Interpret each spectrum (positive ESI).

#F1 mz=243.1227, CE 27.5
57.0344; 18 (C3H5O+)
75.0447; 7 (C3H7O2+)
105.0702; 13 (C8H9+)
123.0442; 100 (C7H7O2+)
133.0649; 26 (C9H9O+)
149.0601; 3
151.0754; 40 (C9H11O2+ (loss of C3H8O3))
161.0596; 4 (C10H9O2+ (loss of C2H10O3))
197.0595; 7
197.0804; 4
215.0707; 5
ID: Likely formula C12H18O5 ([M+H]+, ion C12H19O5+).

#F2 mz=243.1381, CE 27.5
56.9656; 4
81.0342; 8 (C5H5O+)
129.0700; 5 (C10H9+)
141.0696; 6 (C11H9+)
142.0778; 19 (C11H10+•)
143.0857; 10 (C11H11+)
145.1010; 6 (C11H13+ (loss of C5H6O2))
155.0854; 27 (C12H11+ (loss of C4H8O2))
156.0936; 8
157.1012; 100 (C12H13+ (loss of C4H6O2))
159.1171; 4
165.0701; 6 (C13H9+ (loss of C3H10O2))
166.0777; 6
167.0858; 11 (C13H11+ (loss of C3H8O2))
168.0930; 7
169.1013; 22 (C13H13+ (loss of C3H6O2))
171.0804; 4
171.1169; 5 (C13H15+ (loss of C3H4O2))
180.0934; 4
181.1013; 16 (C14H13+ (loss of C2H6O2))
182.1090; 28 (C14H14+•)
183.1171; 13 (C14H15+ (loss of C2H4O2))
195.1170; 5 (C15H15+ (loss of CH4O2))
197.1326; 28 (C15H17+ (loss of CH2O2))
199.1123; 7 (C14H15O+ (loss of C2H4O))
207.1175; 7 (C16H15+ (loss of 2 H2O))
225.1275; 7 (C16H17O+ (loss of H2O))
243.1380; 81 (C16H19O2+ precursor)
ID: Ion formula C16H19O2+; adduct and structure open.

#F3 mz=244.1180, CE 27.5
83.0132; 2
91.0548; 21 (C7H7+)
93.0703; 8 (C7H9+)
107.0860; 2
117.0699; 11 (C9H9+)
119.0856; 15 (C9H11+)
121.0650; 10 (C8H9O+)
135.0805; 19 (C9H11O+)
139.0758; 5 (C8H11O2+)
145.0651; 11 (C10H9O+ (loss of CH9NO4))
149.0598; 9 (C9H9O2+ (loss of C2H9NO3))
151.0388; 3
155.0347; 2
163.0751; 35 (C10H11O2+ (loss of CH7NO3))
165.0909; 6 (C10H13O2+ (loss of CH5NO3))
167.0332; 2
173.0600; 2
181.0853; 5 (C10H13O3+ (loss of CH5NO2))
191.0702; 100 (C11H11O3+ (loss of 2 H2O + NH3))
209.0809; 44 (C11H13O4+ (loss of H2O + NH3))
227.0914; 31 (C11H15O5+ (loss of NH3))
244.1178; 6 (C11H18NO5+ precursor)
ID: Ion formula C11H18NO5+; adduct and structure open.

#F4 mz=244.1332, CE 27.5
67.0552; 6 (C5H7+)
79.0549; 15 (C6H7+)
81.0706; 100 (C6H9+)
83.0863; 5 (C6H11+)
91.0547; 27 (C7H7+)
109.0653; 10 (C7H9O+)
118.0654; 60 (C8H8N+)
119.0493; 43 (C8H7O+)
126.0916; 2
136.0757; 97 (C8H10NO+)
179.9786; 2
244.1332; 30 (C15H18NO2+ precursor)
ID: Ion formula C15H18NO2+; adduct and structure open.
Ranked candidates for C15H17NO2 [M+H]+: C#CCCCCC(=O)NCC(=O)c1ccccc1 (in silico) (11%); none of these (89%)

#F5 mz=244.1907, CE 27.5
55.0551; 7 (C4H7+)
57.0707; 6 (C4H9+)
67.0550; 6 (C5H7+)
69.0706; 11 (C5H9+)
71.0862; 3
79.0549; 3
81.0705; 20 (C6H9+)
83.0862; 21 (C6H11+)
86.0603; 2
93.0704; 9 (C7H9+)
95.0860; 18 (C7H11+)
97.0652; 7 (C6H9O+)
97.1016; 14 (C7H13+)
100.0763; 7 (C5H10NO+)
107.0859; 16 (C8H11+)
109.1016; 2
111.0806; 3
114.0918; 2
121.1012; 11 (C9H13+)
131.0851; 2
135.1170; 2
163.1480; 22 (C12H19+ (loss of CH7NO3))
173.1325; 6 (C13H17+ (loss of H9NO3))
180.1747; 36 (C12H22N+ (loss of CH2O2 + H2O))
181.1587; 10 (C12H21O+ (loss of CH5NO2))
198.1853; 9 (C12H24NO+ (loss of CH2O2))
208.1695; 6 (C13H22NO+ (loss of 2 H2O))
226.1800; 100 (C13H24NO2+ (loss of H2O))
ID: Likely formula C13H25NO3 ([M+H]+, ion C13H26NO3+). Likely class: Fatty Acyls.
Ranked candidates for C13H25NO3 [M+H]+: 13-amino-13-oxotridecanoic acid, NC(=O)CCCCCCCCCCCC(=O)O (in silico) (21%); none of these (79%)

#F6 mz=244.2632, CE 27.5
57.0708; 4 (C4H9+)
58.0661; 10 (C3H8N+)
71.0862; 2 (C5H11+)
72.0813; 2 (C4H10N+)
76.0764; 9 (C3H10NO+)
226.2527; 4 (C15H32N+ (loss of H2O))
244.2634; 100 (C15H34NO+ precursor)
ID: Likely formula C15H33NO ([M+H]+, ion C15H34NO+). Likely class: Organonitrogen compounds.
Ranked candidates for C15H33NO [M+H]+: 2-[dodecyl(methyl)amino]ethanol, CCCCCCCCCCCCN(C)CCO (17%); none of these (83%)

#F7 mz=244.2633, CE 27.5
57.0707; 4 (C4H9+)
58.0660; 11 (C3H8N+)
71.0863; 3 (C5H11+)
72.0816; 2 (C4H10N+)
76.0764; 9 (C3H10NO+)
226.2525; 3 (C15H32N+ (loss of H2O))
244.2633; 100 (C15H34NO+ precursor)
ID: Likely formula C15H33NO ([M+H]+, ion C15H34NO+). Likely class: Organonitrogen compounds.
Ranked candidates for C15H33NO [M+H]+: 2-[dodecyl(methyl)amino]ethanol, CCCCCCCCCCCCN(C)CCO (17%); none of these (83%)

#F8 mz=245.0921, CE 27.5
55.0188; 3
97.0651; 6 (C6H9O+)
130.0651; 4
132.0809; 29 (C9H10N+)
142.0654; 4 (C10H8N+)
157.0762; 3
158.0848; 2
159.0917; 100 (C10H11N2+ (loss of C3H2O3))
160.0757; 8 (C10H10NO+ (loss of C3H3NO2))
184.0757; 15 (C12H10NO+ (loss of CH3NO2))
185.0709; 41 (C11H9N2O+ (loss of C2H4O2))
197.0810; 4
200.0701; 8 (C12H10NO2+ (loss of CH3NO))
201.1021; 11 (C12H13N2O+ (loss of CO2))
227.0815; 31 (C13H11N2O2+ (loss of H2O))
245.0935; 17 (C13H13N2O3+ precursor)
ID: Ion formula C13H13N2O3+; adduct and structure open.
Ranked candidates for C13H12N2O3 [M+H]+: O=C(O)CC(=O)NC=Cc1c[nH]c2ccccc12 (in silico) (10%); 4-(1H-indol-3-yl)-2-oxopyrrolidine-3-carboxylic acid, O=C(O)C1C(=O)NCC1c1c[nH]c2ccccc12 (8%); none of these (82%)

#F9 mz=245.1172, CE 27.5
69.0342; 7 (C4H5O+)
83.0497; 11 (C5H7O+)
107.0496; 7 (C7H7O+)
107.0858; 3 (C8H11+)
119.0855; 4 (C9H11+)
131.0857; 3 (C10H11+)
133.0646; 7 (C9H9O+)
135.0806; 11 (C9H11O+)
143.0862; 5 (C11H11+)
156.0935; 11 (C12H12+•)
157.1012; 3 (C12H13+ (loss of C3H4O3))
161.0594; 13 (C10H9O2+ (loss of C5H8O))
171.1169; 13 (C13H15+ (loss of C2H2O3))
175.0757; 3 (C11H11O2+ (loss of C4H6O))
175.1117; 9 (C12H15O+ (loss of C3H2O2))
181.1008; 6 (C14H13+ (loss of CH2O2 + H2O))
184.0882; 3
185.0961; 7 (C13H13O+ (loss of C2H4O2))
187.1124; 6 (C13H15O+ (loss of C2H2O2))
189.1272; 11 (C13H17O+ (loss of C2O2))
199.1116; 30 (C14H15O+ (loss of CH2O2))
202.0988; 3
203.1066; 15 (C13H15O2+ (loss of C2H2O))
209.0969; 3 (C15H13O+ (loss of 2 H2O))
212.0832; 10 (C14H12O2+•)
217.1223; 23 (C14H17O2+ (loss of CO))
227.1067; 46 (C15H15O2+ (loss of H2O))
245.1171; 100 (C15H17O3+ precursor)
ID: Ion formula C15H17O3+; adduct and structure open. Likely class: Prenol lipids.

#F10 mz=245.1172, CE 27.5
55.0187; 5 (C3H3O+)
69.0341; 6 (C4H5O+)
83.0498; 16 (C5H7O+)
95.0493; 5 (C6H7O+)
105.0707; 9 (C8H9+)
107.0856; 5 (C8H11+)
119.0861; 5 (C9H11+)
133.0648; 11 (C9H9O+)
135.0810; 12 (C9H11O+)
143.0861; 5 (C11H11+)
147.0803; 7 (C10H11O+ (loss of C5H6O2))
151.0390; 10 (C8H7O3+ (loss of C7H10))
156.0933; 7 (C12H12+•)
157.1011; 5 (C12H13+ (loss of C3H4O3))
161.0597; 12 (C10H9O2+ (loss of C5H8O))
161.0965; 6 (C11H13O+ (loss of C4H4O2))
171.1168; 13 (C13H15+ (loss of C2H2O3))
175.0751; 11 (C11H11O2+ (loss of C4H6O))
175.1118; 13 (C12H15O+ (loss of C3H2O2))
184.0880; 8 (C13H12O+•)
185.0964; 7 (C13H13O+ (loss of C2H4O2))
189.1274; 12 (C13H17O+ (loss of C2O2))
199.1120; 32 (C14H15O+ (loss of CH2O2))
203.1068; 16 (C13H15O2+ (loss of C2H2O))
212.0828; 15 (C14H12O2+•)
217.1222; 25 (C14H17O2+ (loss of CO))
227.1068; 48 (C15H15O2+ (loss of H2O))
245.1167; 100 (C15H17O3+ precursor)
ID: Ion formula C15H17O3+; adduct and structure open. Likely class: Prenol lipids.

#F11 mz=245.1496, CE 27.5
56.0502; 6 (C3H6N+)
71.0499; 32 (C4H7O+)
73.0654; 3
102.0555; 2
110.0967; 4 (C7H12N+)
112.0511; 3
113.0348; 4
128.1071; 62 (C7H14NO+)
130.0497; 5 (C5H8NO3+)
156.0656; 6 (C7H10NO3+ (loss of C4H11NO))
158.0812; 100 (C7H12NO3+ (loss of C4H9NO))
175.1078; 41 (C7H15N2O3+ (loss of C4H6O))
245.1494; 61 (C11H21N2O4+ precursor)
ID: Ion formula C11H21N2O4+; adduct and structure open. Likely class: Carboxylic acids and derivatives.
Ranked candidates for C11H20N2O4 [M+H]+: CCCC(=O)NCCCC(NC(C)=O)C(=O)O (15%); 2-(butanoylamino)-5-(ethylamino)-5-oxopentanoic acid, CCCC(=O)NC(CCC(=O)NCC)C(=O)O (12%); 2-[[2-(butanoylamino)acetyl]amino]-3-methylbutanoic acid, CCCC(=O)NCC(=O)NC(C(=O)O)C(C)C (10%); CC(C)C(=O)NCC(=O)NC(C(=O)O)C(C)C (in silico) (7%); none of these (56%)

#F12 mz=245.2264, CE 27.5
55.0551; 2 (C4H7+)
57.0709; 3 (C4H9+)
67.0551; 21 (C5H7+)
69.0706; 13 (C5H9+)
79.0550; 17 (C6H7+)
81.0706; 30 (C6H9+)
83.0862; 4 (C6H11+)
91.0548; 20 (C7H7+)
93.0704; 22 (C7H9+)
95.0860; 31 (C7H11+)
105.0706; 15 (C8H9+)
107.0861; 20 (C8H11+)
109.1015; 8 (C8H13+)
119.0856; 25 (C9H11+)
121.1014; 34 (C9H13+)
123.1169; 5 (C9H15+)
133.1012; 33 (C10H13+)
135.1170; 12 (C10H15+)
147.1169; 27 (C11H15+ (loss of C7H14))
149.1324; 11 (C11H17+ (loss of C7H12))
151.1489; 3 (C11H19+ (loss of C7H10))
161.1324; 33 (C12H17+ (loss of C6H12))
163.1478; 18 (C12H19+ (loss of C6H10))
168.1657; 3
175.1481; 22 (C13H19+ (loss of C5H10))
177.1635; 3 (C13H21+ (loss of C5H8))
189.1642; 8 (C14H21+ (loss of C4H8))
245.2264; 100 (C18H29+ precursor)
ID: Ion formula C18H29+; adduct and structure open.

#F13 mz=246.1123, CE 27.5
55.0552; 27 (C4H7+)
82.0657; 3
83.0498; 100 (C5H7O+)
91.0547; 3
118.0652; 9 (C8H8N+)
218.1178; 13 (C13H16NO2+ (loss of CO))
231.1147; 6
246.1111; 11 (C14H16NO3+ precursor)
ID: Ion formula C14H16NO3+; adduct and structure open.

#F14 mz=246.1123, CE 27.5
55.0552; 32 (C4H7+)
83.0498; 100 (C5H7O+)
118.0653; 11 (C8H8N+)
218.1172; 14 (C13H16NO2+ (loss of CO))
231.1163; 12
246.1118; 4 (C14H16NO3+ precursor)
ID: Ion formula C14H16NO3+; adduct and structure open.

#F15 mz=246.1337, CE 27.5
55.0551; 12 (C4H7+)
83.0498; 37 (C5H7O+)
83.0862; 27 (C6H11+)
95.0860; 40 (C7H11+)
100.1126; 6
109.1017; 6 (C8H13+)
110.0611; 3
111.0444; 96 (C6H7O2+)
118.1228; 100
119.0858; 5 (C9H11+)
123.0805; 14 (C8H11O+)
137.0961; 20 (C9H13O+)
147.0806; 7 (C10H11O+ (loss of CH9NO4))
165.0910; 25 (C10H13O2+ (loss of CH7NO3))
183.1013; 26 (C10H15O3+ (loss of CH5NO2))
210.1495; 6
211.0965; 35 (C11H15O4+ (loss of H2O + NH3))
228.1593; 34
229.1072; 6 (C11H17O5+ (loss of NH3))
ID: Ion formula C11H20NO5+; adduct and structure open.

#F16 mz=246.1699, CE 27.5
55.0552; 12 (C4H7+)
83.0498; 41 (C5H7O+)
83.0861; 22 (C6H11+)
85.0655; 4 (C5H9O+)
100.1124; 6 (C6H14N+)
110.0605; 4
111.0443; 94 (C6H7O2+)
118.1228; 100 (C6H16NO+)
144.1014; 2
210.1492; 9 (C12H20NO2+ (loss of 2 H2O))
228.1592; 35 (C12H22NO3+ (loss of H2O))
ID: Ion formula C12H24NO4+; adduct and structure open.

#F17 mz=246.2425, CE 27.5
57.0122; 1
57.0707; 4 (C4H9+)
70.0658; 7
71.0862; 1 (C5H11+)
85.1016; 1 (C6H13+)
88.0762; 14
102.0919; 4
106.0867; 10
228.2323; 7 (C14H30NO+ (loss of H2O))
246.2425; 100 (C14H32NO2+ precursor)
ID: Ion formula C14H32NO2+; adduct and structure open.

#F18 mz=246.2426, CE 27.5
57.0708; 4 (C4H9+)
70.0660; 6
71.0864; 1 (C5H11+)
85.1016; 1 (C6H13+)
88.0763; 13
102.0918; 5
106.0866; 10
202.2168; 1 (C12H28NO+ (loss of C2H4O))
228.2323; 10 (C14H30NO+ (loss of H2O))
246.2426; 100 (C14H32NO2+ precursor)
ID: Ion formula C14H32NO2+; adduct and structure open.

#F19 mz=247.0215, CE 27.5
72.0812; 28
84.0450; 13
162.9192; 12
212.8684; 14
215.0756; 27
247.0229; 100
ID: Unassigned.

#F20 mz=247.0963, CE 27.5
55.0552; 51 (C4H7+)
83.0498; 100 (C5H7O+)
ID: Ion formula C14H15O4+; adduct and structure open.

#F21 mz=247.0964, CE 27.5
55.0552; 46 (C4H7+)
83.0498; 100 (C5H7O+)
84.0531; 2
217.1017; 4
232.1243; 9
ID: Ion formula C14H15O4+; adduct and structure open.

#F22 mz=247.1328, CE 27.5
69.0342; 17 (C4H5O+)
83.0498; 25 (C5H7O+)
95.0497; 31 (C6H7O+)
105.0704; 40 (C8H9+)
107.0858; 17 (C8H11+)
109.0652; 26 (C7H9O+)
119.0856; 26 (C9H11+)
123.0804; 36 (C8H11O+)
131.0857; 22 (C10H11+)
135.0809; 22 (C9H11O+)
145.1009; 28 (C11H13+)
157.1013; 20 (C12H13+ (loss of C3H6O3))
159.0803; 27 (C11H11O+ (loss of C4H8O2))
159.1163; 32 (C12H15+ (loss of C3H4O3))
161.0961; 21 (C11H13O+ (loss of C4H6O2))
165.0909; 17 (C10H13O2+ (loss of C5H6O))
173.0957; 20 (C12H13O+ (loss of C3H6O2))
173.1317; 22 (C13H17+ (loss of C2H2O3))
175.1118; 19 (C12H15O+ (loss of C3H4O2))
183.1175; 18 (C14H15+ (loss of CH2O2 + H2O))
187.1116; 26 (C13H15O+ (loss of C2H4O2))
189.0910; 18 (C12H13O2+ (loss of C3H6O))
199.1119; 33 (C14H15O+ (loss of CH4O2))
201.1277; 36 (C14H17O+ (loss of CH2O2))
211.1118; 21 (C15H15O+ (loss of 2 H2O))
229.0494; 37
229.1220; 29 (C15H17O2+ (loss of H2O))
247.1324; 100 (C15H19O3+ precursor)
ID: Ion formula C15H19O3+; adduct and structure open. Likely class: Prenol lipids.

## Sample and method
Species named by the depositors: Taxus wallichiana var. chinensis
MS platform: Q Exactive
Title: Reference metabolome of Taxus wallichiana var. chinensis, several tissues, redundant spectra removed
